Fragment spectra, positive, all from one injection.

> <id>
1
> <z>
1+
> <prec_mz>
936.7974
(102.1281, 2), (327.2886, 1) C20H39O3+, (339.3004, 1), (589.5149, 2), (591.5362, 16) C38H71O4+
(603.5370, 3) C39H71O4+, (615.5308, 1), (617.5577, 1), (630.6087, 1), (635.5087, 1)
(637.5179, 5) C42H69O4+, (639.5099, 1), (639.5430, 1), (649.5209, 3) C43H69O4+, (663.5425, 1)
(853.7308, 1), (854.7303, 12), (918.8542, 1), (918.8790, 1), (919.7776, 4) C60H103O6+ loss of NH3
(933.8181, 1), (936.7972, 100) C60H106NO6+ precursor
$$$$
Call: Ion formula C60H106NO6+; adduct and structure open. Class: Glycerolipids. Estimated probability 0.99. Observed at 620 s.

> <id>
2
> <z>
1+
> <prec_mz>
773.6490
(184.0734, 8) C5H15NO4P+, (264.2700, 4) C18H34N+, (392.3898, 3), (614.6234, 21) C42H80NO+, (632.5704, 3)
(632.6354, 70) C42H82NO2+, (712.5999, 2), (755.6367, 8), (773.6528, 100) C44H90N2O6P+ precursor
$$$$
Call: Ion formula C44H90N2O6P+; adduct and structure open. Class: Organic phosphoric acids and derivatives. Estimated probability 1.00. Observed at 500 s.

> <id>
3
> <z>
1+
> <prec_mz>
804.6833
(59.0618, 1), (184.0730, 15) C5H15NO4P+, (413.2664, 12) C19H42O7P+, (414.2709, 13), (621.4844, 3) C34H70O7P+
(745.4806, 4), (746.6123, 1), (786.6794, 1), (804.6786, 100) C46H95NO7P+ precursor
$$$$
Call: Lipid: PC O-38:0 (C46H94NO7P, [M+H]+). Observed at 555 s.

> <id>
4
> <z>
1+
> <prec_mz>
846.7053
(184.0728, 9), (282.2787, 5) C18H36NO+, (648.6295, 7) C42H82NO3+, (661.6122, 3), (666.6367, 49) C42H84NO4+
(684.6489, 100) C42H86NO5+, (705.5826, 2), (787.5609, 2), (788.6199, 67), (846.6947, 68) C48H96NO10+ precursor
$$$$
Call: C48H96NO10+; most likely C48H95NO10 as [M+H]+. No structure assigned. Estimated probability 0.95. Observed at 482 s.

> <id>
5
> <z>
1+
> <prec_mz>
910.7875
(262.2550, 1), (281.2258, 1) C21H29+, (299.2358, 1) C21H31O+, (313.2718, 1), (339.2900, 2) C21H39O3+
(563.5008, 4) C36H67O4+, (565.5178, 1) C36H69O4+, (577.5193, 13) C37H69O4+, (589.5167, 5) C38H69O4+, (601.5215, 1) C39H69O4+
(611.5013, 10) C40H67O4+, (613.5165, 1) C40H69O4+, (623.5009, 2) C41H67O4+, (625.5153, 3), (628.6064, 2) C42H78NO2+
(637.5156, 8) C42H69O4+, (639.5289, 1), (651.5320, 2) C43H71O4+, (892.8456, 5), (893.7498, 11)
(903.7418, 1), (910.7833, 100) C58H104NO6+ precursor
$$$$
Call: Ion formula C58H104NO6+; adduct and structure open. Class: Glycerolipids. Estimated probability 0.99. Observed at 614 s.

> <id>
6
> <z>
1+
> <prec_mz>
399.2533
(88.1136, 2), (149.1317, 2) C11H17+, (151.0747, 2) C9H11O2+, (174.0681, 2), (189.1616, 2)
(197.0806, 37) C10H13O4+, (207.1109, 2), (211.0966, 3) C11H15O4+, (215.1788, 3) C16H23+, (219.1023, 4) C13H15O3+
(231.1029, 5) C14H15O3+, (245.1194, 3), (263.1273, 3) C15H19O4+, (291.1527, 4), (317.1808, 3)
(321.1890, 4), (338.9659, 3), (349.2149, 5) C24H29O2+ loss of CH6O2, (353.2467, 3) C24H33O2+ loss of CH2O2, (367.2286, 12) C24H31O3+ loss of CH4O
(381.2411, 17) C25H33O3+ loss of H2O, (399.2547, 100) C25H35O4+ precursor
$$$$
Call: Ion formula C25H35O4+; adduct and structure open. Estimated probability 0.98. Observed at 598 s.

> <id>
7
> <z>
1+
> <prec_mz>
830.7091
(184.0737, 6), (282.2790, 3) C18H36NO+, (300.2901, 3) C18H38NO2+, (632.6354, 5) C42H82NO2+, (650.6440, 46) C42H84NO3+
(668.6545, 100) C42H86NO4+, (772.6180, 3), (795.6155, 2), (812.6959, 3) C48H94NO8+ loss of H2O, (830.7023, 71) C48H96NO9+ precursor
$$$$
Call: Level 3: related to HexCer 42:1;O4, with +H2 -O (-13.9793 Da). That gives C48H95NO9 ([M+H]+). Suggests a carbonyl reduced to CH2. The formula is firmer than the structure. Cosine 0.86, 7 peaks. Observed at 482 s.

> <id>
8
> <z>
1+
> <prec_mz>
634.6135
(250.2526, 4) C17H32N+, (262.2530, 46) C18H32N+, (280.2637, 6) C18H34NO+, (586.5905, 3), (598.5893, 12) C41H76NO+ loss of 2 H2O
(616.6017, 100) C41H78NO2+ loss of H2O, (634.6098, 27) C41H80NO3+ precursor
$$$$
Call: C41H80NO3+; most likely C41H79NO3 as [M+H]+. No structure assigned. Estimated probability 0.99. Observed at 497 s.

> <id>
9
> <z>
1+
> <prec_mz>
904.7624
(88.1129, 1), (184.0726, 2), (293.2118, 5) C18H29O3+, (551.5037, 1) C35H67O4+, (575.4997, 2)
(577.5247, 18), (587.4521, 1) C33H63O8+, (603.4607, 2) C37H63O6+, (603.5411, 1), (605.4800, 19) C37H65O6+
(613.4874, 1), (615.5167, 1) C36H71O7+, (631.4914, 21) C39H67O6+, (633.5155, 3), (763.6490, 1) C47H87O7+
(787.6428, 1) C49H87O7+, (817.7240, 2) C52H97O6+ loss of C3H5NO2, (846.6651, 3), (846.7264, 2), (869.7281, 5) C55H97O7+ loss of H2O + NH3
(887.7320, 8) C55H99O8+ loss of NH3, (904.7604, 100) C55H102NO8+ precursor
$$$$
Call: Ion formula C55H102NO8+; adduct and structure open. Estimated probability 0.99. Observed at 541 s.

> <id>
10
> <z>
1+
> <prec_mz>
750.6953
(88.1128, 34), (263.2321, 2), (337.2718, 29), (359.2568, 3), (361.2757, 2)
(364.2728, 2), (390.2761, 2), (453.4311, 51) C29H57O3+, (471.4269, 3), (609.5205, 6)
(715.6577, 100) C47H87O4+ loss of H2O + NH3, (732.7181, 2), (733.6545, 3), (733.6854, 5), (750.6977, 51) C47H92NO5+ precursor
$$$$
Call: Ion formula C47H92NO5+; adduct and structure open. Class: Glycerolipids. Estimated probability 1.00. Observed at 583 s.

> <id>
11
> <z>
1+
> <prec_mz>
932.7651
(159.1165, 1), (227.1761, 1), (251.2394, 1), (293.2256, 1), (311.2399, 2)
(575.5103, 1), (587.5029, 22) C38H67O4+, (599.5048, 3) C39H67O4+, (635.4992, 6), (647.4993, 5)
(649.5139, 1), (651.5574, 1), (661.5516, 1), (673.5101, 1), (849.7136, 1) C59H93O3+ loss of CH9NO3
(850.6936, 12) C54H92NO6+ loss of C6H10, (897.7253, 1), (897.7685, 1), (914.8104, 1), (915.7521, 6)
(929.8467, 1), (932.7698, 100) C60H102NO6+ precursor
$$$$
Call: Ion formula C60H102NO6+; adduct and structure open. Class: Glycerolipids. Estimated probability 0.98. Observed at 597 s.

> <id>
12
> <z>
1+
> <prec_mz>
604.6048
(252.2714, 5), (264.2696, 40) C18H34N+, (282.2714, 1), (340.3647, 1), (574.5990, 2)
(586.5954, 4) C40H76NO+ loss of H2O, (586.6162, 3), (587.4863, 1), (604.6011, 100) C40H78NO2+ precursor
$$$$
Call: Tentative composition C40H78NO2+. Another ion of the same compound would help confirm this. Estimated probability 0.52. Observed at 499 s.

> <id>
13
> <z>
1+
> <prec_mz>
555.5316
(57.0733, 2), (85.1027, 3), (97.1057, 2), (239.2392, 2), (285.2421, 3)
(313.2737, 86) C19H37O3+, (537.5228, 100) C35H69O3+ loss of H2O, (555.5356, 42) C35H71O4+ precursor
$$$$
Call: Ion formula C35H71O4+; adduct and structure open. Class: Glycerolipids. Estimated probability 1.00. Observed at 501 s.

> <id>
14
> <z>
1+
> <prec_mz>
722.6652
(184.0722, 4), (313.2751, 3), (337.2762, 11) C24H35N+•, (339.2928, 8), (365.3085, 5)
(423.3873, 13), (425.3967, 16) C27H53O3+, (425.4180, 3), (449.3961, 4), (579.5589, 3)
(687.6261, 100) C45H83O4+ loss of H2O + NH3, (687.7500, 2), (705.4968, 3), (705.6373, 7) C45H85O5+ loss of NH3, (722.6659, 34) C45H88NO5+ precursor
$$$$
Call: C45H88NO5+; most likely C45H84O5 as [M+NH4]+. No structure assigned. Estimated probability 0.98. Observed at 558 s.

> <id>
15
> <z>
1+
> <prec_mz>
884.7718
(262.2530, 1) C18H32N+, (537.4850, 1) C34H65O4+, (538.4884, 1), (539.4891, 1), (561.4856, 2) C36H65O4+
(563.4994, 2), (573.4841, 2), (575.4990, 3), (585.4846, 8) C38H65O4+, (587.5009, 23) C38H67O4+
(589.5155, 8), (597.4854, 4) C39H65O4+, (599.5017, 13) C39H67O4+, (601.5164, 5) C39H69O4+, (610.5869, 2)
(611.4999, 3), (613.5152, 2), (625.5159, 2) C41H69O4+, (849.7219, 2), (866.8238, 10)
(867.7397, 15) C56H99O6+ loss of NH3, (884.7671, 100) C56H102NO6+ precursor
$$$$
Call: Lipid: TG 53:5 (C56H98O6, [M+NH4]+). Observed at 609 s.

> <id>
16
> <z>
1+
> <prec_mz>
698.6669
(313.2726, 32) C19H37O3+, (425.3982, 40) C27H53O3+, (453.4297, 3), (663.6277, 100) C43H83O4+ loss of H2O + NH3, (681.6375, 3)
(698.6674, 33) C43H88NO5+ precursor
$$$$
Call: DG 16:0_24:0, C43H84O5, [M+NH4]+; diacylglycerol by its class-specific fragments. The spectrum gives chain length, not branching or attachment site. Observed at 575 s.

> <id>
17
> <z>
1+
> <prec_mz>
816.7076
(184.0733, 10), (185.0755, 2), (311.2580, 2) C19H35O3+, (313.2732, 2) C19H37O3+, (337.2731, 2) C21H37O3+
(339.2881, 1) C21H39O3+, (517.4254, 10) C33H57O4+, (519.4409, 19) C33H59O4+, (521.4554, 10) C33H61O4+, (543.4403, 17) C35H59O4+
(545.4561, 23) C35H61O4+, (547.4717, 22) C35H63O4+, (549.4866, 11) C35H65O4+, (571.4726, 8) C37H63O4+, (573.4865, 20) C37H65O4+
(575.5023, 33) C37H67O4+, (599.5009, 2) C39H67O4+, (601.5189, 10) C39H69O4+, (781.6677, 3) C51H89O5+ loss of H2O + NH3, (799.6796, 15) C51H91O6+ loss of NH3
(814.0951, 2), (816.7044, 100) C51H94NO6+ precursor
$$$$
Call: Lipid: TG 48:4 (C51H90O6, [M+NH4]+). Only the total of carbons and double bonds is known. Observed at 583 s.

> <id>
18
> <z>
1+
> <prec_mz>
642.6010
(313.2752, 6) C19H37O3+, (341.3061, 12) C21H41O3+, (369.3378, 5) C23H45O3+, (607.5671, 100) C39H75O4+ loss of H2O + NH3, (642.5992, 14) C39H80NO5+ precursor
$$$$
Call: Tentative composition C39H80NO5+. Observed at 532 s.

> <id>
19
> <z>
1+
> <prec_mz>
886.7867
(264.2691, 1) C18H34N+, (549.4850, 1) C35H65O4+, (551.5005, 2) C35H67O4+, (563.4994, 2), (573.4875, 1) C37H65O4+
(575.5029, 3) C37H67O4+, (577.5161, 3) C37H69O4+, (585.4890, 1) C38H65O4+, (587.5029, 12) C38H67O4+, (589.5179, 19) C38H69O4+
(591.5339, 3) C38H71O4+, (599.5024, 8) C39H67O4+, (601.5185, 10) C39H69O4+, (603.5337, 3) C39H71O4+, (612.6064, 2) C42H78NO+
(613.5236, 4), (615.5295, 2), (627.5271, 1), (851.7448, 1) C56H99O5+ loss of H2O + NH3, (868.8439, 11)
(869.7518, 9), (886.7821, 100) C56H104NO6+ precursor
$$$$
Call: Ion formula C56H104NO6+; adduct and structure open. Class: Glycerolipids. Estimated probability 1.00. Observed at 621 s.

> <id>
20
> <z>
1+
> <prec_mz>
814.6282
(88.1133, 11), (184.0736, 100) C5H15NO4P+, (185.0750, 13), (197.0796, 5), (629.5343, 3)
(754.6282, 4), (755.4956, 12), (796.6684, 3), (812.0881, 3)
$$$$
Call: phosphatidylcholine; PC 38:2; C46H88NO8P; [M+H]+. Observed at 533 s.

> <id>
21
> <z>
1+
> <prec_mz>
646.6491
(57.0737, 1), (98.9849, 1), (252.2683, 4) C17H34N+, (262.2515, 3) C18H32N+, (264.2694, 28) C18H34N+
(278.2778, 1), (280.2562, 1), (281.1878, 3), (282.2783, 4) C18H36NO+, (382.4071, 4)
(464.4004, 4), (616.6349, 2), (628.5905, 6), (628.6393, 8) C43H82NO+ loss of H2O, (646.6472, 100) C43H84NO2+ precursor
$$$$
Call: Ion formula C43H84NO2+; adduct and structure open. Class: Sphingolipids. Estimated probability 0.95. Observed at 547 s.

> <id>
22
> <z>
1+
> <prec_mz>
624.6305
(266.2845, 4) C18H36N+, (284.2936, 9) C18H38NO+, (302.3061, 3) C18H40NO2+, (337.2719, 2), (340.3553, 8)
(365.3031, 2), (588.6099, 4) C40H78NO+ loss of 2 H2O, (589.5526, 12), (606.6171, 91) C40H80NO2+ loss of H2O, (607.5552, 3)
(624.6268, 100) C40H82NO3+ precursor
$$$$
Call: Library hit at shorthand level: Cer 40:0;O2 | C40H81NO3 | [M+H]+. Sum composition; the individual chains are not resolved. Belongs to ceramide. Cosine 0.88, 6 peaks. Observed at 516 s.

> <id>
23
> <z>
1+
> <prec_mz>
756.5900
(146.9872, 4), (184.0724, 11) C5H15NO4P+, (292.3013, 5) C20H38N+, (294.3122, 3), (337.2744, 17) C21H37O3+
(339.2997, 8), (365.3047, 39) C23H41O3+, (367.3213, 100) C23H43O3+, (390.2754, 49) C20H41NO4P+, (392.2937, 20)
(393.3351, 10) C25H45O3+, (418.3087, 5) C22H45NO4P+, (418.3342, 3), (420.3173, 8), (420.3379, 5)
(490.3237, 4), (551.5047, 4) C35H67O4+, (573.4966, 4), (613.5497, 4), (615.5717, 69) C41H75O3+
(697.4781, 20), (738.5853, 11)
$$$$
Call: Ion formula C43H83NO7P+; adduct and structure open. Class: Glycerophospholipids. Estimated probability 0.97. Observed at 468 s.

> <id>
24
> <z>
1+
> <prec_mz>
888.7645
(277.2159, 8) C18H29O2+, (311.2390, 3), (337.2790, 4), (543.4410, 25) C35H59O4+, (545.4531, 3)
(569.4623, 4), (573.4843, 7), (575.5014, 19) C37H67O4+, (577.5167, 36) C37H69O4+, (589.4822, 40) C37H65O5+
(591.4403, 5), (591.4949, 9), (597.4999, 3), (601.5197, 8) C39H69O4+, (615.4957, 43) C39H67O5+
(617.4923, 7), (621.4859, 5), (645.4905, 3), (647.5035, 18), (787.5984, 5)
(853.7470, 3), (871.7348, 100) C55H99O7+ loss of NH3
$$$$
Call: C55H102NO7+; most likely C55H98O7 as [M+NH4]+. No structure assigned. Class: Glycerolipids. Estimated probability 0.96. Observed at 564 s.

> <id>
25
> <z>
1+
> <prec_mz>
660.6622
(135.1136, 1), (163.1461, 1), (177.1622, 1), (197.0797, 7), (198.0838, 2)
(237.1126, 1), (252.2625, 1), (264.2684, 30) C18H34N+, (282.2835, 6), (292.2968, 1)
(369.3549, 1), (385.2496, 1), (396.4246, 1), (450.4275, 1), (630.6586, 2) C43H84NO+ loss of CH2O
(642.4952, 2), (642.6465, 9), (643.4761, 2), (643.6205, 1), (660.6642, 100) C44H86NO2+ precursor
$$$$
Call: Ion formula C44H86NO2+; adduct and structure open. Class: Sphingolipids. Estimated probability 0.92. Observed at 558 s.

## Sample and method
Run type: pooled QC
Project: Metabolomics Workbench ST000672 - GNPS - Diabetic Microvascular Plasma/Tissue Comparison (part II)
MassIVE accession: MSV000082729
